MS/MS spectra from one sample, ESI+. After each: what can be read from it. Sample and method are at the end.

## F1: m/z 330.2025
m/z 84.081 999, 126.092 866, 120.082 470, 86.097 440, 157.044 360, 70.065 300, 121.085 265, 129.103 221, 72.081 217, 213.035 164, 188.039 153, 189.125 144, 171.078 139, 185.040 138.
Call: Ion C15H28N3O5+, likely [M+H]+ of C15H27N3O5; structure open. Likely class: Carboxylic acids and derivatives. RT = 178 s.
Peak formulas, by exact mass: 129.103 C6H13N2O+; 126.092 C7H12NO+; 120.082 C8H10N+; 86.097 C5H12N+; 84.081 C5H10N+; 72.081 C4H10N+; 70.065 C4H8N+

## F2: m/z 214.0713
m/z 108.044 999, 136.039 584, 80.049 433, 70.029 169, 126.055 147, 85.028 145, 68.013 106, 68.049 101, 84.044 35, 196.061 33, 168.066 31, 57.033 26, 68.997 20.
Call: Ion C9H12NO5+, likely [M+H]+ of C9H11NO5; structure open. RT = 178 s.
Peak formulas, by exact mass: 136.039 C7H6NO2+ loss of C2H6O3; 126.055 C6H8NO2+ loss of C3H4O3; 108.044 C6H6NO+; 85.028 C4H5O2+; 80.049 C5H6N+; 70.029 C3H4NO+; 68.049 C4H6N+; 68.013 C3H2NO+

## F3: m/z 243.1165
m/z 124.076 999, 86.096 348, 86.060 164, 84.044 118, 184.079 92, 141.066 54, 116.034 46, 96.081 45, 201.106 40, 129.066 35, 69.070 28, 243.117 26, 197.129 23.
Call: Ion C11H19N2O2S+, likely [M+H]+ of C11H18N2O2S; structure open. RT = 180 s.
Peak formulas, by exact mass: 243.117 C11H19N2O2S+ precursor; 201.106 C9H17N2OS+ loss of C2H2O; 184.079 C9H14NOS+ loss of C2H5NO; 141.066 C6H9N2O2+; 124.076 C7H10NO+; 96.081 C6H10N+; 86.096 C5H12N+; 86.060 C4H8NO+; 84.044 C4H6NO+

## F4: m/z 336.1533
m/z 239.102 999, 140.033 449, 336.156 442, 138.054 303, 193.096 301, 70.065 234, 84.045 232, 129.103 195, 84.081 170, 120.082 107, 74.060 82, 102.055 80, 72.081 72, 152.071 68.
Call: Ion C14H23N3NaO5+, likely [M+Na]+ of C14H23N3O5; structure open. Likely class: Carboxylic acids and derivatives. RT = 181 s.
Peak formulas, by exact mass: 336.156 C14H23N3NaO5+ precursor; 239.102 C11H15N2O4+ loss of C3H8NNaO; 193.096 C10H13N2O2+; 152.071 C8H10NO2+; 129.103 C6H13N2O+; 102.055 C4H8NO2+; 84.081 C5H10N+; 84.045 C4H6NO+; 74.060 C3H8NO+; 72.081 C4H10N+; 70.065 C4H8N+

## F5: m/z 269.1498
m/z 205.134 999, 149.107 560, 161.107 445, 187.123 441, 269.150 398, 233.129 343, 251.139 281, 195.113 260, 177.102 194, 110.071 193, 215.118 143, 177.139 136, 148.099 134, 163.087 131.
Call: Ion C13H21N2O4+, likely [M+H]+ of C13H20N2O4; structure open. RT = 182 s.
Peak formulas, by exact mass: 269.150 C13H21N2O4+ precursor; 251.139 C13H19N2O3+ loss of H2O; 233.129 C13H17N2O2+ loss of 2 H2O; 215.118 C13H15N2O+ loss of 3 H2O; 205.134 C12H17N2O+ loss of CH2O2 + H2O; 195.113 C10H15N2O2+ loss of C3H6O2; 187.123 C12H15N2+ loss of CH6O4; 177.139 C11H17N2+ loss of C2H4O4; 177.102 C10H13N2O+ loss of C3H8O3; 163.087 C9H11N2O+; 161.107 C10H13N2+; 149.107 C9H13N2+; 148.099 C9H12N2+•

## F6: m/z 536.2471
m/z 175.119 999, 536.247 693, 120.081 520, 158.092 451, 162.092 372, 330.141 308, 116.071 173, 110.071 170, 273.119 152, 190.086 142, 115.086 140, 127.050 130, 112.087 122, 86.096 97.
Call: Ion C23H34N7O8+, likely [M+H]+ of C23H33N7O8; structure open. Likely class: Polypeptides. RT = 182 s.
Peak formulas, by exact mass: 536.247 C23H34N7O8+ precursor; 330.141 C12H20N5O6+; 273.119 C10H17N4O5+; 190.086 C11H12NO2+; 175.119 C6H15N4O2+; 162.092 C10H12NO+; 158.092 C6H12N3O2+; 127.050 C5H7N2O2+; 120.081 C8H10N+; 116.071 C5H10NO2+; 115.086 C5H11N2O+; 112.087 C5H10N3+; 110.071 C5H8N3+; 86.096 C5H12N+
Structure candidates for C23H33N7O8 [M+H]+, most likely first: 18% CC(=O)NC(Cc1ccccc1)C(=O)NCC(=O)NC(CC(=O)O)C(=O)NC(CCCNC(=N)N)C(=O)O (in silico); 82% other

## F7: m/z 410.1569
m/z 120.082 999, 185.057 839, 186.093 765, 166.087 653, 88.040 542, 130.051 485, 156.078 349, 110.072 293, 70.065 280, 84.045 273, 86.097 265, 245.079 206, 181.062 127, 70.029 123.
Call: Ion C18H24N3O8+, likely [M+H]+ of C18H23N3O8; structure open. RT = 183 s.
Peak formulas, by exact mass: 245.079 C12H11N3O3+•; 130.051 C5H8NO3+; 120.082 C8H10N+; 110.072 C5H8N3+; 88.040 C3H6NO2+; 86.097 C5H12N+; 84.045 C4H6NO+; 70.065 C4H8N+; 70.029 C3H4NO+
Structure candidates for C18H23N3O8 [M+H]+, most likely first: 11% NC(CC(=O)O)C(=O)NC(CCC(=O)NC(Cc1ccccc1)C(=O)O)C(=O)O (in silico); 89% other

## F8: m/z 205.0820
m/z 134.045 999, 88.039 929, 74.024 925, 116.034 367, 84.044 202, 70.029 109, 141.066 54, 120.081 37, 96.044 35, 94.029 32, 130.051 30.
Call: Ion C7H13N2O5+, likely [M+H]+ of C7H12N2O5; structure open. RT = 184 s.
Peak formulas, by exact mass: 141.066 C6H9N2O2+ loss of CH2O2 + H2O; 134.045 C4H8NO4+ loss of C3H5NO; 116.034 C4H6NO3+ loss of C3H7NO2; 88.039 C3H6NO2+; 84.044 C4H6NO+; 74.024 C2H4NO2+; 70.029 C3H4NO+
Structure candidates for C7H12N2O5 [M+H]+, most likely first: 28% Ala-asp, CC(N)C(=O)NC(CC(=O)O)C(=O)O; 72% other

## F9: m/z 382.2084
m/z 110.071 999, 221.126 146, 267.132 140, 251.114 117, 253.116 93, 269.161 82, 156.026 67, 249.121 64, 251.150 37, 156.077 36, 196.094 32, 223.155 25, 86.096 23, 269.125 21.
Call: Ion C17H28N5O5+, likely [M+H]+ of C17H27N5O5; structure open. RT = 185 s.
Peak formulas, by exact mass: 269.161 C12H21N4O3+; 267.132 C11H17N5O3+•; 251.114 C11H15N4O3+; 110.071 C5H8N3+

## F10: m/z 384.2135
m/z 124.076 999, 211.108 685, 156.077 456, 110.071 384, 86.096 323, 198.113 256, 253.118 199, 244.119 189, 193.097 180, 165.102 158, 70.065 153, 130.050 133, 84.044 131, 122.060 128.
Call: Best ion formula, uncertain: C18H30N3O6+. RT = 186 s.
Peak formulas, by exact mass: 253.118 C12H17N2O4+; 244.119 C11H18NO5+; 211.108 C10H15N2O3+; 198.113 C10H16NO3+; 193.097 C10H13N2O2+; 165.102 C9H13N2O+; 156.077 C6H10N3O2+; 130.050 C5H8NO3+; 124.076 C7H10NO+; 122.060 C7H8NO+; 110.071 C5H8N3+; 86.096 C5H12N+; 84.044 C4H6NO+; 70.065 C4H8N+

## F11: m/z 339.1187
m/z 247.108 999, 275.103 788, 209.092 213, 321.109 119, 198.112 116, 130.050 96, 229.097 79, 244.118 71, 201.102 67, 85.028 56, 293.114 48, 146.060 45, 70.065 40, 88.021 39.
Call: Ion C15H19N2O7+, likely [M+H]+ of C15H18N2O7; structure open. Likely class: Carboxylic acids and derivatives. RT = 187 s.
Peak formulas, by exact mass: 293.114 C14H17N2O5+ loss of CH2O2; 275.103 C14H15N2O4+ loss of CH2O2 + H2O; 247.108 C13H15N2O3+ loss of C2H4O4; 229.097 C13H13N2O2+; 209.092 C10H13N2O3+; 201.102 C12H13N2O+; 198.112 C10H16NO3+; 146.060 C9H8NO+; 130.050 C5H8NO3+; 85.028 C4H5O2+

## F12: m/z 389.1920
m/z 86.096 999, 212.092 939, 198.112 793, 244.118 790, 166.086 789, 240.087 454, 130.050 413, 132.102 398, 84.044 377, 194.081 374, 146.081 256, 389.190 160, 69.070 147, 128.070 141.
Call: Ion C17H29N2O8+, likely [M+H]+ of C17H28N2O8; structure open. Likely class: Carboxylic acids and derivatives. RT = 187 s.
Peak formulas, by exact mass: 389.190 C17H29N2O8+ precursor; 244.118 C11H18NO5+; 240.087 C11H14NO5+; 212.092 C10H14NO4+; 198.112 C10H16NO3+; 194.081 C10H12NO3+; 166.086 C9H12NO2+; 146.081 C6H12NO3+; 132.102 C6H14NO2+; 130.050 C5H8NO3+; 128.070 C6H10NO2+; 86.096 C5H12N+; 84.044 C4H6NO+; 69.070 C5H9+

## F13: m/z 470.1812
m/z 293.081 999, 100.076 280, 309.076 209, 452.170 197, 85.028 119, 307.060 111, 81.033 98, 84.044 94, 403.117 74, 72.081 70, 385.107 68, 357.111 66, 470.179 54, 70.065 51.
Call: Composition C25H28NO8+; not identified further. RT = 188 s.
Peak formulas, by exact mass: 470.179 C25H28NO8+ precursor; 452.170 C25H26NO7+ loss of H2O; 403.117 C24H19O6+ loss of CH9NO2; 385.107 C24H17O5+ loss of CH11NO3; 357.111 C23H17O4+; 309.076 C18H13O5+; 307.060 C18H11O5+; 293.081 C18H13O4+; 100.076 C5H10NO+; 85.028 C4H5O2+; 84.044 C4H6NO+; 81.033 C5H5O+; 72.081 C4H10N+; 70.065 C4H8N+

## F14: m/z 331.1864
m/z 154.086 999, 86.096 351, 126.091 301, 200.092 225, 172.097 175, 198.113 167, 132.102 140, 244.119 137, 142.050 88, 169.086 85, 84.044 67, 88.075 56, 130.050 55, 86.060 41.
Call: Ion C15H27N2O6+, likely [M+H]+ of C15H26N2O6; structure open. Likely class: Carboxylic acids and derivatives. RT = 189 s.
Peak formulas, by exact mass: 244.119 C11H18NO5+ loss of C4H9NO; 200.092 C9H14NO4+; 198.113 C10H16NO3+; 172.097 C8H14NO3+; 169.086 C9H13O3+; 154.086 C8H12NO2+; 142.050 C6H8NO3+; 132.102 C6H14NO2+; 130.050 C5H8NO3+; 126.091 C7H12NO+; 88.075 C4H10NO+; 86.096 C5H12N+; 86.060 C4H8NO+; 84.044 C4H6NO+

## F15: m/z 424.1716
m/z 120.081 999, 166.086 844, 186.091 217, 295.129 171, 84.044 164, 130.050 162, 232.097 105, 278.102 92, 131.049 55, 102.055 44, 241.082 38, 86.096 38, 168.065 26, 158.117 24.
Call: Ion C19H26N3O8+, likely [M+H]+ of C19H25N3O8; structure open. Likely class: Carboxylic acids and derivatives. RT = 189 s.
Peak formulas, by exact mass: 295.129 C14H19N2O5+; 278.102 C14H16NO5+; 232.097 C13H14NO3+; 186.091 C12H12NO+; 166.086 C9H12NO2+; 131.049 C9H7O+; 130.050 C5H8NO3+; 120.081 C8H10N+; 102.055 C4H8NO2+; 84.044 C4H6NO+
Structure candidates for C19H25N3O8 [M+H]+, most likely first: 17% NC(CCC(=O)NC(CCC(=O)NC(Cc1ccccc1)C(=O)O)C(=O)O)C(=O)O (in silico); 3% NC(CCC(=O)NC(CCC(=O)O)C(=O)NC(Cc1ccccc1)C(=O)O)C(=O)O (in silico); 80% other

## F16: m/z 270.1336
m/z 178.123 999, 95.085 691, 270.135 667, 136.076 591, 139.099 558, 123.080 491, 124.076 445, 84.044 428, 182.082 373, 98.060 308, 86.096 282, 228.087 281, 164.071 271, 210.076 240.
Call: Composition C13H20NO5+; not identified further. Likely class: Carboxylic acids and derivatives. RT = 192 s.
Peak formulas, by exact mass: 270.135 C13H20NO5+ precursor; 228.087 C10H14NO5+ loss of C3H6; 210.076 C10H12NO4+ loss of C3H8O; 182.082 C9H12NO3+ loss of C4H8O2; 178.123 C11H16NO+ loss of C2H4O4; 164.071 C9H10NO2+; 136.076 C8H10NO+; 124.076 C7H10NO+; 123.080 C8H11O+; 98.060 C5H8NO+; 95.085 C7H11+; 86.096 C5H12N+; 84.044 C4H6NO+

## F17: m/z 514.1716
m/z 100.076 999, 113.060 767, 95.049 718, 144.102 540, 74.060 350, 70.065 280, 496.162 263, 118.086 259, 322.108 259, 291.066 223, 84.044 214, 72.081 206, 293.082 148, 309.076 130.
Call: Ion C26H28NO10+, likely [M+H]+ of C26H27NO10; structure open. RT = 193 s.
Peak formulas, by exact mass: 309.076 C18H13O5+; 293.082 C18H13O4+; 291.066 C18H11O4+; 144.102 C7H14NO2+; 118.086 C5H12NO2+; 113.060 C6H9O2+; 100.076 C5H10NO+; 95.049 C6H7O+; 84.044 C4H6NO+; 74.060 C3H8NO+; 72.081 C4H10N+; 70.065 C4H8N+

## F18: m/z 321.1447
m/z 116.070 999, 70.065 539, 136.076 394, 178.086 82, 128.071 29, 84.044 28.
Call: Ion C16H21N2O5+, likely [M+H]+ of C16H20N2O5; structure open. Likely class: Carboxylic acids and derivatives. RT = 194 s.
Peak formulas, by exact mass: 178.086 C10H12NO2+; 136.076 C8H10NO+; 116.070 C5H10NO2+; 70.065 C4H8N+
Structure candidates for C16H20N2O5 [M+H]+, most likely first: 20% CC(=O)NC(Cc1ccc(O)cc1)C(=O)N1CCCC1C(=O)O (in silico); 80% other

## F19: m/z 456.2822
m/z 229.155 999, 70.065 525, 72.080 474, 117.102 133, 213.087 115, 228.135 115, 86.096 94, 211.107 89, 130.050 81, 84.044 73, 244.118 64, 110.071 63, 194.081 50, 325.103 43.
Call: Ion C21H38N5O6+, likely [M+H]+ of C21H37N5O6; structure open. RT = 194 s.
Peak formulas, by exact mass: 244.118 C11H18NO5+; 229.155 C11H21N2O3+; 228.135 C10H18N3O3+; 213.087 C9H13N2O4+; 211.107 C10H15N2O3+; 194.081 C10H12NO3+; 130.050 C5H8NO3+; 117.102 C5H13N2O+; 110.071 C5H8N3+; 86.096 C5H12N+; 84.044 C4H6NO+; 72.080 C4H10N+; 70.065 C4H8N+
Structure candidates for C21H37N5O6 [M+H]+, most likely first: 5% CC(C)CC(NC(=O)C1CCCN1C(=O)C(CCC(N)=O)NC(=O)C(N)C(C)C)C(=O)O (in silico); 5% CCC(C)C(NC(=O)C1CCCN1C(=O)C(CCC(N)=O)NC(=O)C(N)C(C)C)C(=O)O (in silico); 90% other

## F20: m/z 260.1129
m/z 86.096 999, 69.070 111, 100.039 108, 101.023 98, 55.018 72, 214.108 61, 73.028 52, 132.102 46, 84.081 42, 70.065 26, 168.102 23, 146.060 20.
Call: Ion C11H18NO6+, likely [M+H]+ of C11H17NO6; structure open. Likely class: Carboxylic acids and derivatives. RT = 194 s.
Peak formulas, by exact mass: 214.108 C10H16NO4+ loss of CH2O2; 132.102 C6H14NO2+; 101.023 C4H5O3+; 100.039 C4H6NO2+; 86.096 C5H12N+; 84.081 C5H10N+; 73.028 C3H5O2+; 69.070 C5H9+; 55.018 C3H3O+

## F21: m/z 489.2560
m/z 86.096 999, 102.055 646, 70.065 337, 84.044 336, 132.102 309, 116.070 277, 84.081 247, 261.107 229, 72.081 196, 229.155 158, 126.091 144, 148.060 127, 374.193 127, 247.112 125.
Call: Ion C21H37N4O9+, likely [M+H]+ of C21H36N4O9; structure open. RT = 194 s.
Peak formulas, by exact mass: 374.193 C16H28N3O7+; 247.112 C18H15O+; 229.155 C11H21N2O3+; 148.060 C5H10NO4+; 132.102 C6H14NO2+; 126.091 C7H12NO+; 116.070 C5H10NO2+; 102.055 C4H8NO2+; 86.096 C5H12N+; 84.081 C5H10N+; 84.044 C4H6NO+; 72.081 C4H10N+; 70.065 C4H8N+

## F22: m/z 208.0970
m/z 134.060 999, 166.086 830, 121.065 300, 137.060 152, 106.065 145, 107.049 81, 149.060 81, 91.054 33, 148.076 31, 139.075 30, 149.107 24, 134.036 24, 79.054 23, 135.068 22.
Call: Composition C11H14NO3+; not identified further. RT = 195 s.
Peak formulas, by exact mass: 166.086 C9H12NO2+ loss of C2H2O; 149.060 C9H9O2+ loss of C2H5NO; 137.060 C8H9O2+ loss of C3H5NO; 134.060 C8H8NO+ loss of C3H6O2; 121.065 C8H9O+ loss of C3H5NO2; 107.049 C7H7O+; 106.065 C7H8N+

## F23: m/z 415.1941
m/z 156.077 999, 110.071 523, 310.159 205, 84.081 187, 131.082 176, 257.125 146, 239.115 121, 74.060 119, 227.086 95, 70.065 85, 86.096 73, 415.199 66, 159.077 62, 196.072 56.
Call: Ion C16H27N6O7+, likely [M+H]+ of C16H26N6O7; structure open. RT = 196 s.
Peak formulas, by exact mass: 257.125 C10H17N4O4+; 239.115 C10H15N4O3+; 196.072 C8H10N3O3+; 159.077 C6H11N2O3+; 156.077 C6H10N3O2+; 131.082 C5H11N2O2+; 110.071 C5H8N3+; 86.096 C5H12N+; 84.081 C5H10N+; 74.060 C3H8NO+; 70.065 C4H8N+
Structure candidates for C16H26N6O7 [M+H]+, most likely first: 16% CC(NC(=O)C(N)CO)C(=O)NC(C(=O)NC(Cc1cnc[nH]1)C(=O)O)C(C)O (in silico); 84% other

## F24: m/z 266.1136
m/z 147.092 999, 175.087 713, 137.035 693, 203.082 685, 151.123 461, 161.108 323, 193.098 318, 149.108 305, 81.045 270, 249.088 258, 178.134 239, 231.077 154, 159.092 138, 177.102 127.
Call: Ion C12H16N3O4+, likely [M+H]+ of C12H15N3O4; structure open. RT = 197 s.
Peak formulas, by exact mass: 249.088 C12H13N2O4+ loss of NH3; 231.077 C12H11N2O3+ loss of H2O + NH3; 203.082 C11H11N2O2+ loss of CH5NO2; 193.098 C10H13N2O2+ loss of C2H3NO2; 178.134 C10H16N3+ loss of C2O4; 177.102 C10H13N2O+ loss of C2H3NO3; 175.087 C10H11N2O+ loss of C2H5NO3; 161.108 C10H13N2+; 159.092 C10H11N2+; 151.123 C9H15N2+; 149.108 C9H13N2+; 147.092 C9H11N2+; 137.035 C6H5N2O2+; 81.045 C4H5N2+

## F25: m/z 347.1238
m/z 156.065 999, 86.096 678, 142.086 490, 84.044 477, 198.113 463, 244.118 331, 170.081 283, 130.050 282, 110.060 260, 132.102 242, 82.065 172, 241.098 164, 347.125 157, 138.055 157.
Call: Ion C17H19N2O6+, likely [M+H]+ of C17H18N2O6; structure open. RT = 197 s.
Peak formulas, by exact mass: 347.125 C17H19N2O6+ precursor; 241.098 C14H13N2O2+; 170.081 C8H12NO3+; 156.065 C7H10NO3+; 142.086 C7H12NO2+; 138.055 C7H8NO2+; 130.050 C5H8NO3+; 110.060 C6H8NO+; 86.096 C5H12N+; 84.044 C4H6NO+; 82.065 C5H8N+

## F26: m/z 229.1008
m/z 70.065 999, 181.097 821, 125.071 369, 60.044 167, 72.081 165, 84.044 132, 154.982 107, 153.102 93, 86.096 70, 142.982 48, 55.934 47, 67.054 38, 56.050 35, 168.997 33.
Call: Composition C10H17N2O2S+; not identified further. RT = 197 s.
Peak formulas, by exact mass: 181.097 C9H13N2O2+ loss of CH4S; 153.102 C8H13N2O+ loss of C2H4OS; 125.071 C6H9N2O+; 86.096 C5H12N+; 84.044 C4H6NO+; 72.081 C4H10N+; 70.065 C4H8N+; 60.044 C2H6NO+

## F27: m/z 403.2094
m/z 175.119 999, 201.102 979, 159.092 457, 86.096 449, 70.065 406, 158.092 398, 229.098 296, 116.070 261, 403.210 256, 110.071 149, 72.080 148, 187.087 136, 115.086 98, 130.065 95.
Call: Ion C19H27N6O4+, likely [M+H]+ of C19H26N6O4; structure open. RT = 197 s.
Peak formulas, by exact mass: 403.210 C19H27N6O4+ precursor; 229.098 C13H13N2O2+; 201.102 C12H13N2O+; 187.087 C11H11N2O+; 175.119 C6H15N4O2+; 159.092 C10H11N2+; 158.092 C6H12N3O2+; 130.065 C9H8N+; 116.070 C5H10NO2+; 115.086 C5H11N2O+; 110.071 C5H8N3+; 86.096 C5H12N+; 72.080 C4H10N+; 70.065 C4H8N+

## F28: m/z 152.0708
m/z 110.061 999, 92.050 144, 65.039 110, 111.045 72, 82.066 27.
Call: Putatively Acetaminophen (C8H9NO2, [M+H]+): CC(=O)Nc1ccc(O)cc1 Could also be 3-Acetamidophenol (CC(=O)Nc1cccc(O)c1). Compound class: Benzenoids / Phenols. RT = 198 s.
Peak formulas, by exact mass: 111.045 C6H7O2+ loss of C2H3N; 110.061 C6H8NO+ loss of C2H2O; 92.050 C6H6N+ loss of C2H4O2; 82.066 C5H8N+ loss of C3H2O2; 65.039 C5H5+ loss of C3H5NO2

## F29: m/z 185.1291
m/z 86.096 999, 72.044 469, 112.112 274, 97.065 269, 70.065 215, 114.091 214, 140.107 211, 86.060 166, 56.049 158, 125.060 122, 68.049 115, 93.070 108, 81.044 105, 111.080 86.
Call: Composition C9H17N2O2+; not identified further. Likely class: Carboxylic acids and derivatives. RT = 201 s.
Peak formulas, by exact mass: 140.107 C8H14NO+ loss of CH3NO; 125.060 C7H9O2+ loss of C2H8N2; 114.091 C6H12NO+ loss of C3H5NO; 112.112 C7H14N+ loss of C2H3NO2; 111.080 C7H11O+ loss of C2H6N2O; 97.065 C6H9O+ loss of C3H8N2O; 93.070 C7H9+ loss of C2H8N2O2; 86.096 C5H12N+ loss of C4H5NO2; 86.060 C4H8NO+ loss of C5H9NO; 81.044 C4H5N2+; 72.044 C3H6NO+; 70.065 C4H8N+; 68.049 C4H6N+; 56.049 C3H6N+
Structure candidates for C9H16N2O2 [M+H]+, most likely first: 16% 3-methyl-6-(2-methylpropyl)piperazine-2,5-dione, CC(C)CC1NC(=O)C(C)NC1=O; 84% other

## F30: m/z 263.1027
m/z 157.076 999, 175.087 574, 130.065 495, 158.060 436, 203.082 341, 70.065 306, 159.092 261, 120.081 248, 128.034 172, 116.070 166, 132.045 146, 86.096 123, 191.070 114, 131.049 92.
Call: Ion C13H15N2O4+, likely [M+H]+ of C13H14N2O4; structure open. Likely class: Indoles and derivatives. RT = 202 s.
Peak formulas, by exact mass: 203.082 C11H11N2O2+ loss of C2H4O2; 191.070 C11H11O3+ loss of C2H4N2O; 175.087 C10H11N2O+ loss of C3H4O3; 159.092 C10H11N2+; 158.060 C10H8NO+; 157.076 C10H9N2+; 132.045 C8H6NO+; 131.049 C9H7O+; 130.065 C9H8N+; 128.034 C5H6NO3+; 120.081 C8H10N+; 116.070 C5H10NO2+; 70.065 C4H8N+
Structure candidates for C13H14N2O4 [M+H]+, most likely first: 33% CC(=O)N1C(C(=O)O)CC2(O)c3ccccc3NC12; 3% 2-acetamido-3-(2-oxo-1,3-dihydroindol-3-yl)propanoic acid, CC(=O)NC(CC1C(=O)Nc2ccccc21)C(=O)O; 3% CC(=O)N1c2ccccc2C2(O)CC(C(=O)O)NC12 (in silico); 61% other

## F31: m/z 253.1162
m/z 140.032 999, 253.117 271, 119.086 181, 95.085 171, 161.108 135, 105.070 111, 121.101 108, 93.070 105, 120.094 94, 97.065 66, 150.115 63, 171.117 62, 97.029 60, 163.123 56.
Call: Composition C10H18N2NaO4+; not identified further. This ion alone may not settle the call. RT = 202 s.
Peak formulas, by exact mass: 253.117 C10H18N2NaO4+ precursor; 161.108 C10H13N2+ loss of H5NaO4; 140.032 C4H7NNaO3+; 121.101 C9H13+; 119.086 C9H11+; 105.070 C8H9+; 97.065 C6H9O+; 97.029 C5H5O2+; 95.085 C7H11+; 93.070 C7H9+

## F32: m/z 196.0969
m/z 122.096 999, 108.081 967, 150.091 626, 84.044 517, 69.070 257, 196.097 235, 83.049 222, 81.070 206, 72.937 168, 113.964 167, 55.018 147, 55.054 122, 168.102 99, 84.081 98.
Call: Composition C10H14NO3+; not identified further. RT = 202 s.
Peak formulas, by exact mass: 196.097 C10H14NO3+ precursor; 168.102 C9H14NO2+ loss of CO; 150.091 C9H12NO+ loss of CH2O2; 122.096 C8H12N+ loss of C2H2O3; 108.081 C7H10N+ loss of C3H4O3; 84.081 C5H10N+; 84.044 C4H6NO+; 83.049 C5H7O+; 81.070 C6H9+; 69.070 C5H9+; 55.054 C4H7+; 55.018 C3H3O+

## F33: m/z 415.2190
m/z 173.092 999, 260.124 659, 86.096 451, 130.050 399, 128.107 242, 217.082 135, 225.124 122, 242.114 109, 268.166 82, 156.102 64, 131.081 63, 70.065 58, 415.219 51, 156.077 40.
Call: Composition C18H31N4O7+; not identified further. RT = 204 s.
Peak formulas, by exact mass: 415.219 C18H31N4O7+ precursor; 268.166 C13H22N3O3+; 260.124 C10H18N3O5+; 242.114 C10H16N3O4+; 225.124 C11H17N2O3+; 217.082 C8H13N2O5+; 173.092 C7H13N2O3+; 156.102 C8H14NO2+; 156.077 C6H10N3O2+; 131.081 C5H11N2O2+; 130.050 C5H8NO3+; 128.107 C7H14NO+; 86.096 C5H12N+; 70.065 C4H8N+

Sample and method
Sample origin: Amycolatopsis japonicum
Acquired on: Orbitrap ID-X
Preparation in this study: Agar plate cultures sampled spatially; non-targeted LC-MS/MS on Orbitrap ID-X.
Setting: agar plate
Genotype: EDDS gene deletion mutant
Project: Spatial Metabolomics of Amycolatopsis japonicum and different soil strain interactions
